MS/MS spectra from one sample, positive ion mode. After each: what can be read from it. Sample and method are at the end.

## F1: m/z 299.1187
85.9164 / 6, 112.0480 / 7, 138.0277 / 25 "C3H5N3NaO2+ (C4H11N5O2 lost)", 155.0540 / 42, 158.9984 / 5, 167.0540 / 100 "C4H8N4NaO2+ (C3H8N4O2 lost)", 184.0804 / 8, 210.0596 / 23 "C5H9N5NaO3+ (C2H7N3O lost)", 227.0861 / 12, 239.0860 / 66 "C6H12N6NaO3+ (CH4N2O lost)", 299.1181 / 66 "precursor"
-> C7H16N8NaO4+; most likely C7H16N8O4 as [M+Na]+. No structure assigned. It comes off at 0.4 min.
Ranked candidates for C7H16N8O4 [M+Na]+: 0.49 Trimethylenetetraurea, NC(=O)NCNC(=O)NCNC(=O)NCNC(N)=O; 0.51 something else

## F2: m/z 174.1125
61.0288 / 2, 72.0811 / 31 "C4H10N+ (C4H6O3 lost)", 85.0285 / 23 "C4H5O2+ (C4H11NO lost)", 98.0600 / 100 "C5H8NO+ (C3H8O2 lost)", 103.0391 / 5 "C4H7O3+ (C4H9N lost)", 110.0966 / 3, 138.0915 / 10 "C8H12NO+ (2 H2O lost)", 156.1019 / 52 "C8H14NO2+ (H2O lost)", 174.1125 / 45 "precursor"
-> C8H16NO3+; most likely C8H15NO3 as [M+H]+. No structure assigned. It comes off at 0.4 min.

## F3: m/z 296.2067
58.0656 / 13 "C3H8N+", 76.0898 / 4, 84.0808 / 7 "C5H10N+", 89.0598 / 5 "C4H9O2+", 102.0912 / 41 "C5H12NO+ (C8H18O5 lost)", 146.1176 / 63 "C7H16NO2+ (C6H14O4 lost)", 190.1437 / 39 "C9H20NO3+ (C4H10O3 lost)", 208.1335 / 5 "C12H18NO2+ (CH12O4 lost)", 234.1700 / 15 "C11H24NO4+ (C2H6O2 lost)", 296.2070 / 100 "precursor"
-> C13H30NO6+; most likely C13H29NO6 as [M+H]+. No structure assigned. It comes off at 0.4 min.
Ranked candidates for C13H29NO6 [M+H]+: 0.40 CN(CCOCCO)CCOCCOCCOCCO; 0.04 CN(CCO)CCOCCOCCOCCOCCO; 0.56 something else

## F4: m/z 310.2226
57.9098 / 4, 59.9079 / 5, 64.9818 / 5, 70.0656 / 7 "C4H8N+", 72.0809 / 6 "C4H10N+", 80.0168 / 4, 98.0963 / 12 "C6H12N+", 116.1071 / 46 "C6H14NO+ (C8H18O5 lost)", 137.1599 / 5, 160.1333 / 52 "C8H18NO2+ (C6H14O4 lost)", 204.1594 / 47 "C10H22NO3+ (C4H10O3 lost)", 233.0978 / 6, 248.1859 / 8 "C12H26NO4+ (C2H6O2 lost)", 292.2126 / 5 "C14H30NO5+ (H2O lost)", 310.2220 / 100 "precursor"
-> Tentative composition C14H32NO6+. It comes off at 0.5 min.
Ranked candidates for C14H31NO6 [M+H]+: 0.16 COCCOCCOCCNCCOCCOCCOC; 0.84 something else

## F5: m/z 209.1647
69.0702 / 13 "C5H9+ (C7H12N2O lost)", 79.0545 / 4, 96.0808 / 100 "C6H10N+ (C6H11NO lost)", 113.1073 / 29 "C6H13N2+ (C6H8O lost)", 209.1648 / 59 "precursor"
-> The ion is C12H21N2O+. It comes off at 0.8 min.

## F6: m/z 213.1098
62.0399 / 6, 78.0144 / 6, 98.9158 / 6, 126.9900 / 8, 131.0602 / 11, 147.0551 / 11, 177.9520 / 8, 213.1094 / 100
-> Unknown. It comes off at 2.1 min.

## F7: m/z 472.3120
58.0658 / 6 "C3H8N+", 64.9179 / 5, 84.0810 / 16 "C5H10N+", 86.0966 / 17 "C5H12N+", 89.0599 / 7 "C4H9O2+", 117.1496 / 6, 146.1175 / 22 "C7H16NO2+", 181.0980 / 6, 190.1431 / 49 "C9H20NO3+", 234.1704 / 27 "C11H24NO4+", 278.1958 / 18 "C13H28NO5+ (C8H18O5 lost)", 322.2233 / 16 "C15H32NO6+ (C6H14O4 lost)", 349.0170 / 6, 366.2488 / 17 "C17H36NO7+ (C4H10O3 lost)", 415.7118 / 6, 472.3114 / 100 "precursor"
-> C21H46NO10+; most likely C21H45NO10 as [M+H]+. No structure assigned. It comes off at 2.2 min.
Ranked candidates for C21H45NO10 [M+H]+: 0.08 CN(CCOCCOCCO)CCOCCOCCOCCOCCOCCOCCO; 0.07 CN(CCOCCOCCOCCO)CCOCCOCCOCCOCCOCCO; 0.07 CN(CCOCCOCCOCCOCCO)CCOCCOCCOCCOCCO; 0.78 something else

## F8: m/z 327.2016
89.0598 / 100 "C4H9O2+ (piece *CCOCCO)", 133.0859 / 55 "C6H13O3+ (piece *CCOCCOCCO)", 177.1126 / 14 "C8H17O4+ (piece *CCOCCOCCOCCO)", 309.3273 / 4
-> Best structure, with high confidence: heptaethylene glycol, OCCOCCOCCOCCOCCOCCOCCO (C14H30O8, [M+H]+). It comes off at 2.5 min.
Ranked candidates for C14H30O8 [M+H]+: 0.97 heptaethylene glycol, OCCOCCOCCOCCOCCOCCOCCO; 0.03 something else

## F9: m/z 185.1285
69.0040 / 2, 71.0858 / 7 "C5H11+ (C4H6N2O2 lost)", 72.0447 / 9 "C3H6NO+ (C6H11NO lost)", 79.0545 / 7 "C6H7+ (C3H10N2O2 lost)", 81.0701 / 8 "C6H9+ (C3H8N2O2 lost)", 82.0655 / 11 "C5H8N+ (C4H9NO2 lost)", 84.9600 / 2, 86.0601 / 5 "C4H8NO+ (C5H9NO lost)", 99.0806 / 2 "C6H11O+ (C3H6N2O lost)", 107.0854 / 4 "C8H11+ (CH6N2O2 lost)", 112.0394 / 2 "C5H6NO2+ (C4H11N lost)", 124.1120 / 5 "C8H14N+ (CH3NO2 lost)", 142.1228 / 38 "C8H16NO+ (HNCO lost)", 147.0330 / 2, 168.1010 / 3 "C9H14NO2+ (NH3 lost)", 185.1284 / 100 "precursor"
-> The ion is C9H17N2O2+. It comes off at 2.6 min.

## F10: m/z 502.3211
87.0441 / 7 "C4H7O2+", 89.0598 / 100 "C4H9O2+", 107.0701 / 3, 131.0698 / 2, 133.0860 / 62 "C6H13O3+", 177.1120 / 16 "C8H17O4+", 221.1385 / 2, 459.2783 / 4
-> The ion is C22H48NO11+. It comes off at 2.8 min.
Ranked candidates: 0.14 NCCOCCOCCOCCOCCOCCOCCOCCOCCOCCOCCO as [M+H]+; 0.14 C=COCCOCCOCCOCCOCCOCCOCCOCCOCCOCCO as [M+NH4]+; 0.06 1,4,7,10,13,16,19,22,25,28,31-undecaoxacyclotritriacontane, C1COCCOCCOCCOCCOCCOCCOCCOCCOCCOCCO1 as [M+NH4]+; 0.03 CC(C)(C)OC(=O)COCCOCCOCCOCCOCCOCCOCCOCCO as [M+NH4]+; 0.63 something else

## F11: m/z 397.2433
73.0651 / 5 "C4H9O+", 87.0441 / 23 "C4H7O2+", 89.0598 / 100 "C4H9O2+", 107.0704 / 3, 117.0910 / 3, 131.0704 / 3, 133.0859 / 36 "C6H13O3+", 177.1121 / 3
-> Tentative composition C18H37O9+. It comes off at 2.8 min.
Ranked candidates: 0.29 Nonaethylene glycol, OCCOCCOCCOCCOCCOCCOCCOCCOCCO as [M+H-H2O]+; 0.23 C=COCCOCCOCCOCCOCCOCCOCCOCCO as [M+H]+; 0.11 1,4,7,10,13,16,19,22,25-nonaoxacycloheptacosane, C1COCCOCCOCCOCCOCCOCCOCCOCCO1 as [M+H]+; 0.06 CCOCCOCCOCCOCCOCCOCCOCCC(=O)OC as [M+H]+; 0.31 something else

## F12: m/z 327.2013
84.9844 / 5, 89.0598 / 100 "C4H9O2+ (piece *CCOCCO)", 107.0703 / 5 "C4H11O3+ (piece *OCCOCCO)", 133.0861 / 42 "C6H13O3+ (piece *CCOCCOCCO)", 171.1848 / 6, 177.1115 / 6 "C8H17O4+ (piece *CCOCCOCCOCCO)", 239.1245 / 17, 292.1062 / 6, 308.0926 / 5
-> Best structure, with high confidence: heptaethylene glycol, OCCOCCOCCOCCOCCOCCOCCO (C14H30O8, [M+H]+). It comes off at 2.9 min.
Ranked candidates for C14H30O8 [M+H]+: 0.94 heptaethylene glycol, OCCOCCOCCOCCOCCOCCOCCO; 0.06 something else

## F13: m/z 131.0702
53.0027 / 3, 56.0359 / 3, 59.0496 / 21 "C3H7O+ (C3H4O2 lost)", 69.0339 / 8 "C4H5O+ (C2H6O2 lost)", 71.9296 / 4, 85.8974 / 3, 87.0441 / 100 "C4H7O2+ (C2H4O lost)", 89.0596 / 6 "C4H9O2+ (C2H2O lost)", 90.0633 / 6, 91.0544 / 4, 97.9855 / 3, 107.9503 / 4, 125.9612 / 7, 131.0694 / 6 "precursor"
-> The ion is C6H11O3+. This ion alone may not settle the call. It comes off at 2.9 min.

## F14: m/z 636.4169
73.0650 / 2, 87.0441 / 16 "C4H7O2+", 88.0474 / 2, 89.0597 / 100 "C4H9O2+", 90.0630 / 16, 131.0702 / 3, 133.0859 / 39 "C6H13O3+", 134.0892 / 10, 177.1120 / 6 "C8H17O4+", 178.1155 / 2
-> C28H62NO14+; most likely C28H58O14 as [M+NH4]+. No structure assigned. It comes off at 3.1 min.
Ranked candidates for C28H58O14 [M+NH4]+: 0.19 CCOCCOCCOCCOCCOCCOCCOCCOCCOCCOCCOCCOCCOCCO; 0.13 OCCOCCOCCOCCOCCOCCOCCCCOCCOCCOCCOCCOCCOCCO (in silico); 0.68 something else

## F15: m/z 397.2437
73.0651 / 6 "C4H9O+", 87.0442 / 27 "C4H7O2+", 89.0598 / 100 "C4H9O2+", 107.0704 / 2, 117.0909 / 4 "C6H13O2+", 131.0703 / 5 "C6H11O3+", 133.0859 / 34 "C6H13O3+", 177.1121 / 4
-> Tentative composition C18H37O9+. It comes off at 3.2 min.
Ranked candidates: 0.29 Nonaethylene glycol, OCCOCCOCCOCCOCCOCCOCCOCCOCCO as [M+H-H2O]+; 0.23 C=COCCOCCOCCOCCOCCOCCOCCOCCO as [M+H]+; 0.11 1,4,7,10,13,16,19,22,25-nonaoxacycloheptacosane, C1COCCOCCOCCOCCOCCOCCOCCOCCO1 as [M+H]+; 0.06 CCOCCOCCOCCOCCOCCOCCOCCC(=O)OC as [M+H]+; 0.31 something else

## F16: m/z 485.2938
73.0651 / 8 "C4H9O+", 87.0443 / 36 "C4H7O2+", 89.0598 / 100 "C4H9O2+", 102.0907 / 3, 117.0913 / 3, 131.0704 / 6 "C6H11O3+", 131.9768 / 3, 133.0860 / 39 "C6H13O3+", 177.1118 / 4 "C8H17O4+", 433.3925 / 3
-> The ion is C22H45O11+. It comes off at 3.4 min.

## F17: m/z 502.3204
58.0419 / 5, 73.0287 / 16 "C3H5O2+", 73.0652 / 4, 80.0547 / 17, 87.0442 / 14 "C4H7O2+", 89.0598 / 100 "C4H9O2+", 102.0676 / 15, 117.0907 / 2, 124.0807 / 8, 131.0705 / 3, 133.0860 / 48 "C6H13O3+", 146.0943 / 3, 155.0992 / 6, 177.1124 / 16 "C8H17O4+", 199.1253 / 4, 221.1387 / 4
-> The ion is C22H48NO11+. It comes off at 3.5 min.
Ranked candidates: 0.14 NCCOCCOCCOCCOCCOCCOCCOCCOCCOCCOCCO as [M+H]+; 0.14 C=COCCOCCOCCOCCOCCOCCOCCOCCOCCOCCO as [M+NH4]+; 0.06 1,4,7,10,13,16,19,22,25,28,31-undecaoxacyclotritriacontane, C1COCCOCCOCCOCCOCCOCCOCCOCCOCCOCCO1 as [M+NH4]+; 0.03 CC(C)(C)OC(=O)COCCOCCOCCOCCOCCOCCOCCOCCO as [M+NH4]+; 0.63 something else

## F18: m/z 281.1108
69.9088 / 1, 91.0540 / 1 "C7H7+ (C10H10N2S lost)", 91.8647 / 1, 115.0542 / 6 "C9H7+ (C8H10N2S lost)", 117.0699 / 18 "C9H9+ (C8H8N2S lost)", 163.0325 / 15 "C8H7N2S+ (C9H10 lost)", 164.0403 / 11 "C8H8N2S+•", 165.0482 / 10 "C8H9N2S+ (C9H8 lost)", 193.0842 / 1, 247.1226 / 1 "C17H15N2+ (H2S lost)", 250.1223 / 1, 281.1108 / 100 "precursor"
-> The ion is C17H17N2S+. It comes off at 3.7 min.

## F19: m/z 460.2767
73.0287 / 13 "C3H5O2+", 87.0441 / 13 "C4H7O2+", 89.0598 / 100 "C4H9O2+", 90.0632 / 9, 133.0859 / 34 "C6H13O3+", 134.0895 / 8, 177.1118 / 13 "C8H17O4+", 188.9208 / 6, 215.0892 / 14, 339.1420 / 8, 404.9037 / 7
-> C19H42NO11+; most likely C19H38O11 as [M+NH4]+. No structure assigned. It comes off at 3.9 min.
Ranked candidates for C19H38O11 [M+NH4]+: 0.21 O=COCCOCCOCCOCCOCCOCCOCCOCCOCCO (in silico); 0.79 something else

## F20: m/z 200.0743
55.0185 / 6 "C3H3O+ (C6H11NOS lost)", 55.0546 / 4, 65.0389 / 10 "C5H5+ (C4H9NO2S lost)", 70.0733 / 4, 91.0543 / 92 "C7H7+ (C2H7NO2S lost)", 107.0492 / 12 "C7H7O+ (C2H7NOS lost)", 109.0649 / 100 "C7H9O+ (C2H5NOS lost)", 119.0605 / 62, 124.0519 / 11 "C7H8O2+•", 155.0162 / 81 "C7H7O2S+ (C2H7N lost)", 172.0760 / 6, 200.0719 / 14 "precursor"
-> The ion is C9H14NO2S+. It comes off at 4.1 min.

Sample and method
Source given for the study: environmental samples
Mass spectrometer: Q Exactive
Sample: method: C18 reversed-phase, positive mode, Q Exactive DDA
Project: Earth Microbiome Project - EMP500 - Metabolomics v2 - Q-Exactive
